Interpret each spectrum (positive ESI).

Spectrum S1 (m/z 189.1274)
189.127 : 100 <precursor>; 174.104 : 16 <C12H14O+•>; 171.117 : 2 <C13H15+ (H2O lost)>; 161.132 : 4 <C12H17+ (CO lost)>;
161.096 : 8 <C11H13O+ (C2H4 lost)>; 160.088 : 2 <C11H12O+•>; 159.081 : 3 <C11H11O+ (C2H6 lost)>; 147.117 : 2 <C11H15+ (C2H2O lost)>;
147.081 : 7 <C10H11O+ (C3H6 lost)>; 143.086 : 2 <C11H11+ (C2H6O lost)>; 135.081 : 3 <C9H11O+ (C4H6 lost)>; 133.101 : 2 <C10H13+ (C3H4O lost)>;
119.086 : 5 <C9H11+ (C4H6O lost)>; 105.070 : 2 <C8H9+ (C5H8O lost)>
-> The ion is C13H17O+. Retention time: 9.0 min.

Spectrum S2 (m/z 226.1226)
226.123 : 19 <precursor>; 181.101 : 10 <C14H13+ (CH3NO lost)>; 162.008 : 2; 148.076 : 9 <C9H10NO+ (C6H6 lost)>;
91.055 : 100 <C7H7+>
-> The ion is C15H16NO+. Retention time: 9.0 min.

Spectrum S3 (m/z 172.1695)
172.170 : 100 <precursor>; 130.123 : 1; 116.107 : 3 <C6H14NO+ (C4H8 lost)>; 102.092 : 13 <C5H12NO+ (C5H10 lost)>;
100.076 : 1 <C5H10NO+ (C5H12 lost)>; 95.086 : 1; 88.076 : 21 <C4H10NO+ (C6H12 lost)>; 86.061 : 1;
85.102 : 1; 83.086 : 1; 81.071 : 1
-> C10H22NO+; most likely C10H21NO as [M+H]+. No structure assigned. Retention time: 9.0 min.
Ranked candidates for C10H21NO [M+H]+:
  Decanamide, CCCCCCCCCC(N)=O (0.20)
  none of these (0.80)

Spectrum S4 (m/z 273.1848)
273.185 : 100 <precursor>; 255.175 : 19 <C18H23O+ (H2O lost)>; 255.138 : 27; 231.174 : 28 <C16H23O+ (C2H2O lost)>;
229.159 : 17 <C16H21O+ (C2H4O lost)>; 227.144 : 26 <C16H19O+ (C2H6O lost)>; 213.127 : 21 <C15H17O+ (C3H8O lost)>; 185.133 : 20 <C14H17+ (C4H8O2 lost)>;
175.112 : 14 <C12H15O+ (C6H10O lost)>; 171.117 : 22 <C13H15+>; 157.101 : 20 <C12H13+>; 145.102 : 18 <C11H13+>;
119.086 : 14 <C9H11+>; 104.071 : 17
-> The ion is C18H25O2+. Retention time: 9.1 min.

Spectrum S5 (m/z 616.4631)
599.439 : 2; 291.218 : 3; 233.174 : 15; 175.133 : 40 <C9H19O3+>;
117.091 : 100 <C6H13O2+>; 115.076 : 14 <C6H11O2+>; 101.097 : 4; 99.081 : 4 <C6H11O+>;
97.065 : 3
-> [M+NH4]+ of C30H62O11: PPG (10), CC(O)COC(C)COC(C)COC(C)COC(C)COC(C)COC(C)COC(C)COC(C)COC(C)CO, or an isomer much like it. Likely class: Organooxygen compounds. Retention time: 9.1 min.
Ranked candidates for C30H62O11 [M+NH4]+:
  PPG (10), CC(O)COC(C)COC(C)COC(C)COC(C)COC(C)COC(C)COC(C)COC(C)COC(C)CO (0.48)
  CC(O)COC(C)COC(C)COC(C)COC(C)COCC(C)OCC(C)OCC(C)OCC(C)OCC(C)O (0.10)
  none of these (0.42)

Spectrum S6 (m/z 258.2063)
226.180 : 100 <C13H24NO2+ (CH4O lost)>; 208.170 : 10 <C13H22NO+ (CH6O2 lost)>; 198.185 : 4; 181.159 : 10 <C12H21O+ (C2H7NO2 lost)>;
180.175 : 22 <C12H22N+ (C2H6O3 lost)>; 173.133 : 8 <C13H17+ (CH11NO3 lost)>; 163.148 : 21 <C12H19+ (C2H9NO3 lost)>; 121.101 : 7 <C9H13+>;
107.086 : 7 <C8H11+>; 97.102 : 5 <C7H13+>; 95.086 : 8 <C7H11+>; 93.070 : 4;
83.086 : 6 <C6H11+>; 81.070 : 10 <C6H9+>
-> C14H28NO3+; most likely C14H27NO3 as [M+H]+. No structure assigned. Likely class: Fatty Acyls. Retention time: 9.1 min.
Ranked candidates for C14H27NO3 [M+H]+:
  COC(=O)CCCCCCCCCCCC(N)=O (in silico) (0.09)
  14-amino-14-oxotetradecanoic acid, NC(=O)CCCCCCCCCCCCC(=O)O (in silico) (0.03)
  none of these (0.88)

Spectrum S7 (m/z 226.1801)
226.180 : 100 <precursor>; 208.170 : 17 <C13H22NO+ (H2O lost)>; 181.159 : 17 <C12H21O+ (CH3NO lost)>; 180.174 : 75 <C12H22N+ (CH2O2 lost)>;
163.149 : 38 <C12H19+ (CH5NO2 lost)>; 162.008 : 48; 143.997 : 20; 121.101 : 18 <C9H13+>;
107.086 : 29 <C8H11+>; 95.086 : 22 <C7H11+>; 91.055 : 83 <C7H7+>; 84.960 : 35;
83.086 : 31 <C6H11+>; 81.070 : 38 <C6H9+>
-> The ion is C13H24NO2+. Retention time: 9.1 min.
Ranked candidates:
  13-amino-13-oxotridecanoic acid, NC(=O)CCCCCCCCCCCC(=O)O as [M+H-H2O]+ (in silico) (0.07)
  12-cyanododecanoic acid, N#CCCCCCCCCCCCC(=O)O as [M+H]+ (0.04)
  none of these (0.89)

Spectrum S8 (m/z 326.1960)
326.198 : 12 <precursor>; 309.169 : 16; 291.159 : 4; 263.165 : 8 <C16H23O3+ (CH5NO2 lost)>;
249.148 : 4; 235.170 : 4; 223.096 : 5 <C12H15O4+>; 207.102 : 22 <C12H15O3+>;
179.107 : 7 <C11H15O2+>; 165.091 : 5 <C10H13O2+>; 139.039 : 6 <C7H7O3+>; 127.076 : 100 <C7H11O2+>;
119.086 : 4; 109.065 : 4
-> C17H28NO5+; most likely C17H24O5 as [M+NH4]+. No structure assigned. Retention time: 9.1 min.

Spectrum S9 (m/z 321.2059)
321.206 : 36 <precursor>; 303.196 : 26 <C19H27O3+ (H2O lost)>; 303.160 : 32; 275.201 : 100 <C18H27O2+ (CH2O2 lost)>;
259.206 : 58 <C18H27O+ (CH2O3 lost)>; 257.190 : 94 <C18H25O+ (CH2O2 + H2O lost)>; 189.127 : 35 <C13H17O+>; 187.112 : 32 <C13H15O+>;
175.112 : 20 <C12H15O+>; 159.117 : 22 <C12H15+>; 147.117 : 20 <C11H15+>; 121.101 : 19 <C9H13+>;
119.086 : 21 <C9H11+>; 107.086 : 19 <C8H11+>
-> C19H29O4+; most likely C19H28O4 as [M+H]+. No structure assigned. Retention time: 9.2 min.

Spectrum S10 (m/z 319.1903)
319.191 : 100 <precursor>; 301.180 : 72 <C19H25O3+ (H2O lost)>; 301.144 : 24; 283.170 : 31 <C19H23O2+ (2 H2O lost)>;
273.185 : 55 <C18H25O2+ (CH2O2 lost)>; 259.169 : 25; 255.174 : 29; 185.133 : 22 <C14H17+>;
171.117 : 35 <C13H15+>; 159.117 : 34 <C12H15+>; 157.101 : 26 <C12H13+>; 145.101 : 22 <C11H13+>;
119.086 : 31 <C9H11+>; 113.060 : 36
-> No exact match. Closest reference: parthenolide, C=C1C(=O)OC2C1CCC(C)=CCCC1(C)OC21 ([M+H]+ 249.1485), shifted by +70.0419 (+C4H6O). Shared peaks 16, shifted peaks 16. Likely C19H26O4, observed as [M+H]+. The scaffold is a hypothesis. Retention time: 9.2 min.

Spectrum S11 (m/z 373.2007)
373.201 : 100 <precursor>; 355.191 : 43 <C22H27O4+ (H2O lost)>; 337.179 : 28; 327.196 : 27 <C21H27O3+ (CH2O2 lost)>;
309.186 : 28 <C21H25O2+ (CH2O2 + H2O lost)>; 267.175 : 22 <C19H23O+>; 225.128 : 16 <C16H17O+>; 171.117 : 18 <C13H15+>;
169.102 : 15 <C13H13+>; 145.101 : 21 <C11H13+>; 123.081 : 15 <C8H11O+>; 109.065 : 29 <C7H9O+>;
107.086 : 26 <C8H11+>; 95.086 : 18 <C7H11+>
-> The ion is C22H29O5+. Retention time: 9.2 min.

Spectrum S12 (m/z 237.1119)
237.111 : 10 <precursor>; 219.101 : 4; 209.117 : 100 <C12H17O3+ (CO lost)>; 195.101 : 3;
191.107 : 17 <C12H15O2+ (CH2O2 lost)>; 181.122 : 10 <C11H17O2+ (C2O2 lost)>; 181.049 : 6 <C9H9O4+ (C4H8 lost)>; 163.112 : 5 <C11H15O+ (C2H2O3 lost)>;
153.055 : 19 <C8H9O3+ (C5H8O lost)>; 135.044 : 3; 125.060 : 6 <C7H9O2+>; 121.101 : 2;
111.044 : 19 <C6H7O2+>; 83.051 : 5
-> The ion is C13H17O4+. Retention time: 9.2 min.
Ranked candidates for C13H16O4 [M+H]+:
  CC1(C)CC(=O)C2=C(C1)OC1OC(=O)CC21C (0.06)
  CC1(C)CC(=O)C2=C(C1)OC1(CCC(=O)O1)C2 (0.06)
  none of these (0.88)

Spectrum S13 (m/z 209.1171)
209.117 : 100 <precursor>; 191.107 : 23 <C12H15O2+ (H2O lost)>; 181.122 : 29 <C11H17O2+ (CO lost)>; 163.112 : 15 <C11H15O+ (CH2O2 lost)>;
153.055 : 30 <C8H9O3+ (C4H8 lost)>; 149.096 : 7 <C10H13O+ (C2H4O2 lost)>; 135.044 : 6 <C8H7O2+ (C4H10O lost)>; 125.060 : 18 <C7H9O2+ (C5H8O lost)>;
121.102 : 6 <C9H13+ (C3H4O3 lost)>; 111.044 : 28 <C6H7O2+ (C6H10O lost)>; 109.029 : 10 <C6H5O2+>; 107.050 : 7 <C7H7O+>;
97.065 : 9 <C6H9O+>; 83.050 : 14 <C5H7O+>
-> The ion is C12H17O3+. Retention time: 9.2 min.

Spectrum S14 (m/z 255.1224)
237.184 : 5; 237.112 : 32 <C13H17O4+ (H2O lost)>; 219.174 : 4; 209.117 : 100 <C12H17O3+ (CH2O2 lost)>;
191.179 : 4; 191.107 : 7 <C12H15O2+ (CH2O2 + H2O lost)>; 181.122 : 6 <C11H17O2+ (C2H2O3 lost)>; 181.050 : 4;
153.055 : 12 <C8H9O3+>; 125.060 : 3; 121.101 : 3; 111.044 : 9 <C6H7O2+>;
109.101 : 4 <C8H13+>; 107.086 : 3
-> C13H19O5+; most likely C13H18O5 as [M+H]+. No structure assigned. Retention time: 9.2 min.

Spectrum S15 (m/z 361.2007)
361.201 : 100 <precursor>; 343.191 : 31 <C21H27O4+ (H2O lost)>; 325.179 : 13; 315.195 : 15;
305.139 : 36 <C17H21O5+ (C4H8 lost)>; 297.185 : 17 <C20H25O2+ (CH2O2 + H2O lost)>; 283.170 : 14 <C19H23O2+ (C2H6O3 lost)>; 249.076 : 20 <C13H13O5+>;
159.117 : 15 <C12H15+>; 157.101 : 13 <C12H13+>; 145.101 : 13 <C11H13+>; 119.086 : 17 <C9H11+>;
95.086 : 14 <C7H11+>; 81.070 : 13 <C6H9+>
-> The ion is C21H29O5+. Retention time: 9.3 min.

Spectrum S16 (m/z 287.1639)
287.164 : 100 <precursor>; 269.154 : 41 <C18H21O2+ (H2O lost)>; 241.158 : 34 <C17H21O+ (CH2O2 lost)>; 229.122 : 13 <C15H17O2+ (C3H6O lost)>;
227.143 : 31 <C16H19O+ (C2H4O2 lost)>; 227.107 : 14 <C15H15O2+ (C3H8O lost)>; 223.148 : 17 <C17H19+ (CH2O2 + H2O lost)>; 199.148 : 15 <C15H19+ (C3H4O3 lost)>;
187.112 : 13 <C13H15O+>; 185.132 : 14 <C14H17+>; 171.117 : 17 <C13H15+>; 159.117 : 14 <C12H15+>;
157.101 : 20 <C12H13+>; 151.076 : 13 <C9H11O2+>
-> The ion is C18H23O3+. Retention time: 9.3 min.

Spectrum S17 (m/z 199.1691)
181.159 : 18 <C12H21O+ (H2O lost)>; 171.117 : 12; 157.102 : 9; 156.093 : 11;
139.075 : 8; 139.039 : 9; 135.117 : 7 <C10H15+ (C2H8O2 lost)>; 127.112 : 8 <C8H15O+ (C4H8O lost)>;
123.117 : 11 <C9H15+ (C3H8O2 lost)>; 121.102 : 7 <C9H13+ (C3H10O2 lost)>; 107.086 : 9 <C8H11+ (C4H12O2 lost)>; 95.086 : 7 <C7H11+>;
85.065 : 100 <C5H9O+>; 81.070 : 11 <C6H9+>
-> C12H23O2+; most likely C12H22O2 as [M+H]+. No structure assigned. Retention time: 9.3 min.

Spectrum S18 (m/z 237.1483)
237.148 : 21 <precursor>; 219.138 : 3; 173.133 : 2; 155.070 : 9 <C8H11O3+ (C6H10 lost)>;
137.060 : 11 <C8H9O2+>; 125.133 : 13 <C9H17+>; 121.101 : 4; 113.024 : 100 <C5H5O3+>;
109.102 : 2; 109.065 : 5 <C7H9O+>; 107.086 : 2; 95.086 : 5 <C7H11+>;
85.029 : 10 <C4H5O2+>; 83.086 : 8 <C6H11+>
-> The ion is C14H21O3+. Retention time: 9.3 min.

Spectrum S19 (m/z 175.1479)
175.148 : 90 <precursor>; 157.101 : 62; 151.939 : 19; 147.117 : 44 <C11H15+ (C2H4 lost)>;
147.081 : 43; 142.078 : 40; 133.101 : 73 <C10H13+ (C3H6 lost)>; 133.065 : 25;
131.086 : 44 <C10H11+ (C3H8 lost)>; 129.071 : 30; 119.086 : 100 <C9H11+ (C4H8 lost)>; 105.070 : 61 <C8H9+ (C5H10 lost)>;
91.055 : 62 <C7H7+ (C6H12 lost)>; 76.069 : 14
-> The ion is C13H19+. May be an in-source fragment. Retention time: 9.4 min.

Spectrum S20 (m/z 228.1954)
228.197 : 10 <precursor>; 193.159 : 28 <C13H21O+ (H2O + NH3 lost)>; 175.148 : 63 <C13H19+ (2 H2O + NH3 lost)>; 147.117 : 15 <C11H15+ (C2H11NO2 lost)>;
133.101 : 22 <C10H13+ (C3H13NO2 lost)>; 128.079 : 11; 127.076 : 13 <C7H11O2+>; 119.086 : 18 <C9H11+>;
109.102 : 61 <C8H13+>; 97.102 : 24 <C7H13+>; 95.086 : 100 <C7H11+>; 93.070 : 14 <C7H9+>;
83.086 : 34 <C6H11+>; 81.070 : 42 <C6H9+>
-> The ion is C13H26NO2+. Likely class: Fatty Acyls. Retention time: 9.4 min.

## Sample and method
Source given for the study: environmental samples
Mass spectrometer: Q Exactive
Preparation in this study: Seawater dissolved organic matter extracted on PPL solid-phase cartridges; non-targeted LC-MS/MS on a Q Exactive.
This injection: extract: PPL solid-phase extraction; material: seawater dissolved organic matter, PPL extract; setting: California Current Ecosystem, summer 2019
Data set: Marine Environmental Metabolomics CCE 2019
